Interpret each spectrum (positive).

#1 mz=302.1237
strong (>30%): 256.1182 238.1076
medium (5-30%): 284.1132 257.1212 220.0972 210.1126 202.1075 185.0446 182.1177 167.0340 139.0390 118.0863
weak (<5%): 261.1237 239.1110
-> Likely formula C13H19NO7 ([M+H]+, ion C13H20NO7+). Estimated probability 0.97. Eluted at 135 s.
Peaks:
  118.0863 = C5H12NO2+
  139.0390 = C7H7O3+
  167.0340 = C8H7O4+
  182.1177 = C10H16NO2+
  185.0446 = C8H9O5+
  202.1075 = C9H16NO4+
  210.1126 = C11H16NO3+ (C2H4O4 lost)
  220.0972 = C12H14NO3+ (CH6O4 lost)
  238.1076 = C12H16NO4+ (CH2O2 + H2O lost)
  256.1182 = C12H18NO5+ (CH2O2 lost)
  284.1132 = C13H18NO6+ (H2O lost)

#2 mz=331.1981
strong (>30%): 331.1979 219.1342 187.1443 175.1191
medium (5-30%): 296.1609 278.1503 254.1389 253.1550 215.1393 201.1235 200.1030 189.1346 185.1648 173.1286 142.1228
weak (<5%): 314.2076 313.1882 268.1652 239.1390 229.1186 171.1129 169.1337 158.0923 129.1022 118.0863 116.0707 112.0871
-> Likely formula C14H26N4O5 ([M+H]+, ion C14H27N4O5+). Class: Carboxylic acids and derivatives. Estimated probability 0.94. Eluted at 120 s.
Peaks:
  112.0871 = C5H10N3+
  116.0707 = C5H10NO2+
  118.0863 = C5H12NO2+
  142.1228 = C8H16NO+
  158.0923 = C6H12N3O2+
  169.1337 = C9H17N2O+
  171.1129 = C8H15N2O2+
  173.1286 = C8H17N2O2+
  175.1191 = C6H15N4O2+
  185.1648 = C10H21N2O+
  187.1443 = C9H19N2O2+
  189.1346 = C7H17N4O2+
  200.1030 = C8H14N3O3+
  201.1235 = C9H17N2O3+
  215.1393 = C10H19N2O3+
  219.1342 = C9H19N2O4+
  229.1186 = C10H17N2O4+
  239.1390 = C12H19N2O3+ (C2H8N2O2 lost)
  253.1550 = C13H21N2O3+ (CH6N2O2 lost)
  254.1389 = C13H20NO4+ (CH7N3O lost)
  268.1652 = C13H22N3O3+ (CH5NO2 lost)
  278.1503 = C14H20N3O3+ (2 H2O + NH3 lost)
  296.1609 = C14H22N3O4+ (H2O + NH3 lost)
  313.1882 = C14H25N4O4+ (H2O lost)
  331.1979 = C14H27N4O5+ (precursor)

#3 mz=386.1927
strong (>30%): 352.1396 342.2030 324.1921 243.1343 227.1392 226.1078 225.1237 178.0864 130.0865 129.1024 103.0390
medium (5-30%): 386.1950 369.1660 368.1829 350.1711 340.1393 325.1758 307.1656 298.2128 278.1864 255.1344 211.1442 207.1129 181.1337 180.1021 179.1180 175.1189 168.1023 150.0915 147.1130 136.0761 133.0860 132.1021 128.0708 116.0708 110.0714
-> Likely formula C17H27N3O7 ([M+H]+, ion C17H28N3O7+). Estimated probability 0.75. Eluted at 120 s.
Peaks:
  103.0390 = C4H7O3+
  110.0714 = C5H8N3+
  116.0708 = C5H10NO2+
  128.0708 = C6H10NO2+
  130.0865 = C6H12NO2+
  132.1021 = C6H14NO2+
  133.0860 = C6H13O3+
  136.0761 = C8H10NO+
  147.1130 = C6H15N2O2+
  150.0915 = C9H12NO+
  168.1023 = C9H14NO2+
  178.0864 = C10H12NO2+
  179.1180 = C10H15N2O+
  180.1021 = C10H14NO2+
  181.1337 = C10H17N2O+
  207.1129 = C11H15N2O2+
  211.1442 = C11H19N2O2+
  225.1237 = C11H17N2O3+
  226.1078 = C11H16NO4+
  227.1392 = C11H19N2O3+
  243.1343 = C11H19N2O4+
  255.1344 = C12H19N2O4+
  278.1864 = C15H24N3O2+
  298.2128 = C15H28N3O3+ (C2O4 lost)
  307.1656 = C16H23N2O4+ (CH5NO3 lost)
  324.1921 = C16H26N3O4+ (CH2O3 lost)
  325.1758 = C16H25N2O5+ (CH3NO2 lost)
  340.1393 = C16H22NO7+ (CH6N2 lost)
  342.2030 = C16H28N3O5+ (CO2 lost)
  350.1711 = C17H24N3O5+ (2 H2O lost)
  368.1829 = C17H26N3O6+ (H2O lost)
  369.1660 = C17H25N2O7+ (NH3 lost)
  386.1950 = C17H28N3O7+ (precursor)

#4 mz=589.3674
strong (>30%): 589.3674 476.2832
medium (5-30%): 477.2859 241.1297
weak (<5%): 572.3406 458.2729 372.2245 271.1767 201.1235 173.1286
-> Likely formula C25H48N8O8 ([M+H]+, ion C25H49N8O8+). Estimated probability 0.98. Eluted at 119 s.
Peaks:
  173.1286 = C8H17N2O2+
  201.1235 = C9H17N2O3+
  241.1297 = C10H17N4O3+
  271.1767 = C12H23N4O3+
  372.2245 = C16H30N5O5+
  458.2729 = C19H36N7O6+
  476.2832 = C19H38N7O7+
  572.3406 = C25H46N7O8+ (NH3 lost)
  589.3674 = C25H49N8O8+ (precursor)

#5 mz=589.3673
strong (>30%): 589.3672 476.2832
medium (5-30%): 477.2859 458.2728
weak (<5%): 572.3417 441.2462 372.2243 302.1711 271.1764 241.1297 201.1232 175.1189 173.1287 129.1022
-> Likely formula C25H48N8O8 ([M+H]+, ion C25H49N8O8+). Estimated probability 0.98. Eluted at 133 s.
Peaks:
  173.1287 = C8H17N2O2+
  175.1189 = C6H15N4O2+
  201.1232 = C9H17N2O3+
  241.1297 = C10H17N4O3+
  271.1764 = C12H23N4O3+
  302.1711 = C13H24N3O5+
  372.2243 = C16H30N5O5+
  441.2462 = C19H33N6O6+
  458.2728 = C19H36N7O6+
  476.2832 = C19H38N7O7+
  572.3417 = C25H46N7O8+ (NH3 lost)
  589.3672 = C25H49N8O8+ (precursor)

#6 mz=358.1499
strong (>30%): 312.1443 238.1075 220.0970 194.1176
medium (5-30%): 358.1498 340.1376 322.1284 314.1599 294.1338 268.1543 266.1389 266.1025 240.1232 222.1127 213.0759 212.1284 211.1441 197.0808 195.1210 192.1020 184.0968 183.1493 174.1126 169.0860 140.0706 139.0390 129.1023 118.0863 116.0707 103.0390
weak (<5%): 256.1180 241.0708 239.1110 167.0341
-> Composition C16H24NO8+; not identified further. Estimated probability 1.00. Eluted at 134 s.
Peaks:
  103.0390 = C4H7O3+
  116.0707 = C5H10NO2+
  118.0863 = C5H12NO2+
  139.0390 = C7H7O3+
  140.0706 = C7H10NO2+
  167.0341 = C8H7O4+
  169.0860 = C9H13O3+
  174.1126 = C8H16NO3+
  184.0968 = C9H14NO3+
  192.1020 = C11H14NO2+
  194.1176 = C11H16NO2+
  197.0808 = C10H13O4+
  212.1284 = C11H18NO3+
  213.0759 = C10H13O5+
  220.0970 = C12H14NO3+
  222.1127 = C12H16NO3+
  238.1075 = C12H16NO4+
  240.1232 = C12H18NO4+
  241.0708 = C11H13O6+
  256.1180 = C12H18NO5+
  266.1025 = C13H16NO5+ (C3H8O3 lost)
  266.1389 = C14H20NO4+ (C2H4O4 lost)
  268.1543 = C14H22NO4+ (C2H2O4 lost)
  294.1338 = C15H20NO5+ (CH2O2 + H2O lost)
  312.1443 = C15H22NO6+ (CH2O2 lost)
  314.1599 = C15H24NO6+ (CO2 lost)
  322.1284 = C16H20NO6+ (2 H2O lost)
  358.1498 = C16H24NO8+ (precursor)

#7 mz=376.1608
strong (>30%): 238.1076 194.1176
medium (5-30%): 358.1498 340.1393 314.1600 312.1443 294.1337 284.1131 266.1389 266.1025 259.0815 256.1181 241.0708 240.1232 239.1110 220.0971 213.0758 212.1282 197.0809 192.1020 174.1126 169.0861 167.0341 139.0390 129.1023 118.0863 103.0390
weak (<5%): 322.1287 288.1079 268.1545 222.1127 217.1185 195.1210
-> Composition C16H26NO9+; not identified further. Estimated probability 0.99. Eluted at 131 s.
Peaks:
  103.0390 = C4H7O3+
  118.0863 = C5H12NO2+
  139.0390 = C7H7O3+
  167.0341 = C8H7O4+
  169.0861 = C9H13O3+
  174.1126 = C8H16NO3+
  192.1020 = C11H14NO2+
  194.1176 = C11H16NO2+
  197.0809 = C10H13O4+
  212.1282 = C11H18NO3+
  213.0758 = C10H13O5+
  222.1127 = C12H16NO3+
  238.1076 = C12H16NO4+
  240.1232 = C12H18NO4+
  241.0708 = C11H13O6+
  256.1181 = C12H18NO5+
  259.0815 = C11H15O7+
  266.1025 = C13H16NO5+
  266.1389 = C14H20NO4+
  268.1545 = C14H22NO4+
  284.1131 = C13H18NO6+ (C3H8O3 lost)
  288.1079 = C12H18NO7+ (C4H8O2 lost)
  294.1337 = C15H20NO5+ (CH6O4 lost)
  312.1443 = C15H22NO6+ (CH2O2 + H2O lost)
  314.1600 = C15H24NO6+ (CH2O3 lost)
  322.1287 = C16H20NO6+ (3 H2O lost)
  340.1393 = C16H22NO7+ (2 H2O lost)
  358.1498 = C16H24NO8+ (H2O lost)

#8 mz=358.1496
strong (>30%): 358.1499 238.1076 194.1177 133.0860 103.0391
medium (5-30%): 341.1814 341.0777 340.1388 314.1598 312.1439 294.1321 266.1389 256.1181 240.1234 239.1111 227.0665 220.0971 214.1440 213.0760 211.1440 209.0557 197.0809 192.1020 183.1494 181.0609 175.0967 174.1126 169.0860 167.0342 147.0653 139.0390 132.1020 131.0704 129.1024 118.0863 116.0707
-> Best ion formula, uncertain: C16H24NO8+. Estimated probability 0.64. Eluted at 124 s.
Peaks:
  103.0391 = C4H7O3+
  116.0707 = C5H10NO2+
  118.0863 = C5H12NO2+
  131.0704 = C6H11O3+
  132.1020 = C6H14NO2+
  133.0860 = C6H13O3+
  139.0390 = C7H7O3+
  147.0653 = C6H11O4+
  167.0342 = C8H7O4+
  169.0860 = C9H13O3+
  174.1126 = C8H16NO3+
  175.0967 = C8H15O4+
  192.1020 = C11H14NO2+
  194.1177 = C11H16NO2+
  197.0809 = C10H13O4+
  213.0760 = C10H13O5+
  214.1440 = C11H20NO3+
  220.0971 = C12H14NO3+
  238.1076 = C12H16NO4+
  240.1234 = C12H18NO4+
  256.1181 = C12H18NO5+
  266.1389 = C14H20NO4+ (C2H4O4 lost)
  312.1439 = C15H22NO6+ (CH2O2 lost)
  314.1598 = C15H24NO6+ (CO2 lost)
  340.1388 = C16H22NO7+ (H2O lost)
  358.1499 = C16H24NO8+ (precursor)

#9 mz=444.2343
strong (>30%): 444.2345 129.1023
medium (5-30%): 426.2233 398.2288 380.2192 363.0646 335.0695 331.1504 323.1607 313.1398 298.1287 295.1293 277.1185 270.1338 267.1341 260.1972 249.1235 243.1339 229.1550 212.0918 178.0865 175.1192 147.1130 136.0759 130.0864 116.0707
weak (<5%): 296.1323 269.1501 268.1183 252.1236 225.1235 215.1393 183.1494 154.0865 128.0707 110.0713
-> Likely formula C20H33N3O8 ([M+H]+, ion C20H34N3O8+). Estimated probability 0.85. Eluted at 128 s.
Peaks:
  110.0713 = C5H8N3+
  116.0707 = C5H10NO2+
  128.0707 = C6H10NO2+
  130.0864 = C6H12NO2+
  136.0759 = C8H10NO+
  147.1130 = C6H15N2O2+
  154.0865 = C8H12NO2+
  178.0865 = C10H12NO2+
  183.1494 = C10H19N2O+
  212.0918 = C10H14NO4+
  215.1393 = C10H19N2O3+
  225.1235 = C11H17N2O3+
  229.1550 = C11H21N2O3+
  243.1339 = C11H19N2O4+
  249.1235 = C13H17N2O3+
  252.1236 = C13H18NO4+
  260.1972 = C12H26N3O3+
  267.1341 = C13H19N2O4+
  268.1183 = C13H18NO5+
  269.1501 = C13H21N2O4+
  270.1338 = C13H20NO5+
  295.1293 = C14H19N2O5+
  298.1287 = C14H20NO6+
  313.1398 = C14H21N2O6+
  323.1607 = C16H23N2O5+
  331.1504 = C14H23N2O7+
  380.2192 = C19H30N3O5+ (CH2O2 + H2O lost)
  398.2288 = C19H32N3O6+ (CH2O2 lost)
  426.2233 = C20H32N3O7+ (H2O lost)
  444.2345 = C20H34N3O8+ (precursor)

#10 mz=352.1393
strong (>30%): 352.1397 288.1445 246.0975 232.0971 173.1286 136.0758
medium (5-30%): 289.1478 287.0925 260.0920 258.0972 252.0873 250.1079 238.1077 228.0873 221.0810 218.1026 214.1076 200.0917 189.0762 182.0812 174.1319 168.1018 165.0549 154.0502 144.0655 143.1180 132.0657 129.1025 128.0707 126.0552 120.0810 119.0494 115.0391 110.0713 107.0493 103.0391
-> Composition C17H22NO7+; not identified further. Estimated probability 0.99. Eluted at 116 s.
Peaks:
  103.0391 = C4H7O3+
  107.0493 = C7H7O+
  115.0391 = C5H7O3+
  119.0494 = C8H7O+
  120.0810 = C8H10N+
  126.0552 = C6H8NO2+
  128.0707 = C6H10NO2+
  132.0657 = C5H10NO3+
  136.0758 = C8H10NO+
  144.0655 = C6H10NO3+
  154.0502 = C7H8NO3+
  165.0549 = C9H9O3+
  168.1018 = C9H14NO2+
  182.0812 = C9H12NO3+
  189.0762 = C8H13O5+
  200.0917 = C9H14NO4+
  214.1076 = C10H16NO4+
  218.1026 = C9H16NO5+
  221.0810 = C12H13O4+
  228.0873 = C10H14NO5+
  232.0971 = C13H14NO3+
  238.1077 = C12H16NO4+
  246.0975 = C10H16NO6+
  250.1079 = C13H16NO4+
  252.0873 = C12H14NO5+
  258.0972 = C11H16NO6+ (C6H6O lost)
  260.0920 = C14H14NO4+ (C3H8O3 lost)
  287.0925 = C16H15O5+ (CH7NO2 lost)
  352.1397 = C17H22NO7+ (precursor)

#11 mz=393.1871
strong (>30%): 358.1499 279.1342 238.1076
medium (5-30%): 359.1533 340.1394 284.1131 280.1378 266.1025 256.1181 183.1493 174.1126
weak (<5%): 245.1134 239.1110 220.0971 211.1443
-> Composition C16H29N2O9+; not identified further. Another ion of the same compound would help confirm this. Estimated probability 0.92. Eluted at 130 s.
Peaks:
  174.1126 = C8H16NO3+
  183.1493 = C10H19N2O+
  211.1443 = C11H19N2O2+
  245.1134 = C10H17N2O5+
  256.1181 = C12H18NO5+
  266.1025 = C13H16NO5+
  279.1342 = C14H19N2O4+
  284.1131 = C13H18NO6+
  340.1394 = C16H22NO7+ (2 H2O + NH3 lost)
  358.1499 = C16H24NO8+ (H2O + NH3 lost)

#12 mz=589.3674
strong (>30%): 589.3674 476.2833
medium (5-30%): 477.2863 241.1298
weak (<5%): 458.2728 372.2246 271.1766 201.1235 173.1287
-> Likely formula C25H48N8O8 ([M+H]+, ion C25H49N8O8+). Estimated probability 0.98. Eluted at 114 s.
Peaks:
  173.1287 = C8H17N2O2+
  201.1235 = C9H17N2O3+
  241.1298 = C10H17N4O3+
  271.1766 = C12H23N4O3+
  372.2246 = C16H30N5O5+
  458.2728 = C19H36N7O6+
  476.2833 = C19H38N7O7+
  589.3674 = C25H49N8O8+ (precursor)

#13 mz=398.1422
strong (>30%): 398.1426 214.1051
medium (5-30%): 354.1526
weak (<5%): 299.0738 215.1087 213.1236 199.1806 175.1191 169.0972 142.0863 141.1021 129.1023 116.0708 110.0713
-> Likely formula C16H25NO9 ([M+Na]+, ion C16H25NNaO9+). Another ion of the same compound would help confirm this. Estimated probability 0.92. Eluted at 120 s.
Peaks:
  116.0708 = C5H10NO2+
  142.0863 = C7H12NO2+
  214.1051 = C8H17NNaO4+
  299.0738 = C11H16NaO8+ (C5H9NO lost)
  354.1526 = C15H25NNaO7+ (CO2 lost)
  398.1426 = C16H25NNaO9+ (precursor)

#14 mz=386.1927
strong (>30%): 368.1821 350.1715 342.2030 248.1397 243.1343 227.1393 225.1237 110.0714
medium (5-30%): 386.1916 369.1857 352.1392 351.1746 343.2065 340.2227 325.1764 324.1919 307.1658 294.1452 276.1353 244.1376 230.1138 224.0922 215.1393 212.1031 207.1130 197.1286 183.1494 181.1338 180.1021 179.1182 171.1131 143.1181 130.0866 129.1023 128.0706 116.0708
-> Best ion formula, uncertain: C17H28N3O7+. Estimated probability 0.84. Eluted at 115 s.
Peaks:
  110.0714 = C5H8N3+
  116.0708 = C5H10NO2+
  128.0706 = C6H10NO2+
  130.0866 = C6H12NO2+
  143.1181 = C7H15N2O+
  171.1131 = C8H15N2O2+
  179.1182 = C10H15N2O+
  180.1021 = C10H14NO2+
  181.1338 = C10H17N2O+
  183.1494 = C10H19N2O+
  197.1286 = C10H17N2O2+
  207.1130 = C11H15N2O2+
  212.1031 = C9H14N3O3+
  215.1393 = C10H19N2O3+
  224.0922 = C11H14NO4+
  225.1237 = C11H17N2O3+
  227.1393 = C11H19N2O3+
  230.1138 = C9H16N3O4+
  243.1343 = C11H19N2O4+
  248.1397 = C13H18N3O2+
  276.1353 = C14H18N3O3+
  294.1452 = C14H20N3O4+ (C3H8O3 lost)
  307.1658 = C16H23N2O4+ (CH5NO3 lost)
  324.1919 = C16H26N3O4+ (CH2O3 lost)
  325.1764 = C16H25N2O5+ (CH3NO2 lost)
  342.2030 = C16H28N3O5+ (CO2 lost)
  350.1715 = C17H24N3O5+ (2 H2O lost)
  368.1821 = C17H26N3O6+ (H2O lost)
  386.1916 = C17H28N3O7+ (precursor)

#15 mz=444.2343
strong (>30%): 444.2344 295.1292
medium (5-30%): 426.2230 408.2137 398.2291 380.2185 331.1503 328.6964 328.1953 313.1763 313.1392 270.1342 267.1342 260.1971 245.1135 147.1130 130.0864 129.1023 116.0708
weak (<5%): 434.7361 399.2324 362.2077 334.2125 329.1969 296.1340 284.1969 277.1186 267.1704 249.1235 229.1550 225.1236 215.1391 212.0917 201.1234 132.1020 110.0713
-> Likely formula C20H33N3O8 ([M+H]+, ion C20H34N3O8+). Estimated probability 0.92. Eluted at 117 s.
Peaks:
  110.0713 = C5H8N3+
  116.0708 = C5H10NO2+
  130.0864 = C6H12NO2+
  132.1020 = C6H14NO2+
  147.1130 = C6H15N2O2+
  201.1234 = C9H17N2O3+
  212.0917 = C10H14NO4+
  215.1391 = C10H19N2O3+
  225.1236 = C11H17N2O3+
  229.1550 = C11H21N2O3+
  245.1135 = C10H17N2O5+
  249.1235 = C13H17N2O3+
  260.1971 = C12H26N3O3+
  267.1342 = C13H19N2O4+
  267.1704 = C14H23N2O3+
  270.1342 = C13H20NO5+
  284.1969 = C14H26N3O3+
  295.1292 = C14H19N2O5+
  313.1392 = C14H21N2O6+
  313.1763 = C15H25N2O5+
  329.1969 = C17H29O6+
  331.1503 = C14H23N2O7+
  334.2125 = C18H28N3O3+
  362.2077 = C19H28N3O4+ (CH6O4 lost)
  380.2185 = C19H30N3O5+ (CH2O2 + H2O lost)
  398.2291 = C19H32N3O6+ (CH2O2 lost)
  408.2137 = C20H30N3O6+ (2 H2O lost)
  426.2230 = C20H32N3O7+ (H2O lost)
  444.2344 = C20H34N3O8+ (precursor)

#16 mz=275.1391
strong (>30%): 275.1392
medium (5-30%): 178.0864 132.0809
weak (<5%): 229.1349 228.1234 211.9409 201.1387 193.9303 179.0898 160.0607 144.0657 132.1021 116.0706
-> Likely formula C15H18N2O3 ([M+H]+, ion C15H19N2O3+). Estimated probability 0.88. Eluted at 125 s.
Peaks:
  116.0706 = C5H10NO2+
  132.0809 = C9H10N+
  132.1021 = C6H14NO2+
  144.0657 = C6H10NO3+
  178.0864 = C10H12NO2+ (C5H7NO lost)
  201.1387 = C13H17N2+ (C2H2O3 lost)
  275.1392 = C15H19N2O3+ (precursor)
Ranked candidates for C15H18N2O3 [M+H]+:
  O=C(O)C1Cc2ccccc2CN1C(=O)C1CCCN1: 0.16
  O=C(O)C1c2ccccc2CCN1C(=O)C1CCCN1: 0.05
  O=C(O)C1CCCN1C(=O)C1Cc2ccccc2CN1: 0.03
  not listed: 0.76

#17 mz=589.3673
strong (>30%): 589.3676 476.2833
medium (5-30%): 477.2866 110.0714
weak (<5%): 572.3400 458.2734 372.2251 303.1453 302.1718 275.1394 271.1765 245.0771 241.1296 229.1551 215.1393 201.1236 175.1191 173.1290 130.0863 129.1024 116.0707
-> Likely formula C25H48N8O8 ([M+H]+, ion C25H49N8O8+). Estimated probability 0.95. Eluted at 125 s.
Peaks:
  110.0714 = C5H8N3+
  116.0707 = C5H10NO2+
  130.0863 = C6H12NO2+
  173.1290 = C8H17N2O2+
  175.1191 = C6H15N4O2+
  201.1236 = C9H17N2O3+
  215.1393 = C10H19N2O3+
  229.1551 = C11H21N2O3+
  241.1296 = C10H17N4O3+
  245.0771 = C9H13N2O6+
  271.1765 = C12H23N4O3+
  275.1394 = C15H19N2O3+
  372.2251 = C16H30N5O5+
  476.2833 = C19H38N7O7+
  572.3400 = C25H46N7O8+ (NH3 lost)
  589.3676 = C25H49N8O8+ (precursor)

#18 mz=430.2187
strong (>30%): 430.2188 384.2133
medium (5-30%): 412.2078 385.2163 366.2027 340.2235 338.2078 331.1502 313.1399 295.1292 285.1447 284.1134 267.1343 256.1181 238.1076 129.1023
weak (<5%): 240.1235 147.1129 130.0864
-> Likely formula C19H31N3O8 ([M+H]+, ion C19H32N3O8+). Class: Carboxylic acids and derivatives. Estimated probability 0.97. Eluted at 116 s.
Peaks:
  130.0864 = C6H12NO2+
  147.1129 = C6H15N2O2+
  238.1076 = C12H16NO4+
  240.1235 = C12H18NO4+
  256.1181 = C12H18NO5+
  267.1343 = C13H19N2O4+
  284.1134 = C13H18NO6+
  285.1447 = C13H21N2O5+
  295.1292 = C14H19N2O5+
  313.1399 = C14H21N2O6+
  331.1502 = C14H23N2O7+ (C5H9NO lost)
  338.2078 = C17H28N3O4+ (C2H4O4 lost)
  340.2235 = C17H30N3O4+ (C2H2O4 lost)
  366.2027 = C18H28N3O5+ (CH2O2 + H2O lost)
  384.2133 = C18H30N3O6+ (CH2O2 lost)
  412.2078 = C19H30N3O7+ (H2O lost)
  430.2188 = C19H32N3O8+ (precursor)

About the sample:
Source: Pseudomonas sp. OK266
Instrument: Q Exactive
Study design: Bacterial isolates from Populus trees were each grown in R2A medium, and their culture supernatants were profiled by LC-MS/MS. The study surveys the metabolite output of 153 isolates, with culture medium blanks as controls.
Run details: material: culture supernatant; medium: R2A; method: C18 reverse phase, positive mode, Q Exactive; strain: Pseudomonas sp. OK266; extract: methanol-water (1:1)
Project: Populus trees 153 microbial isolates
Accession: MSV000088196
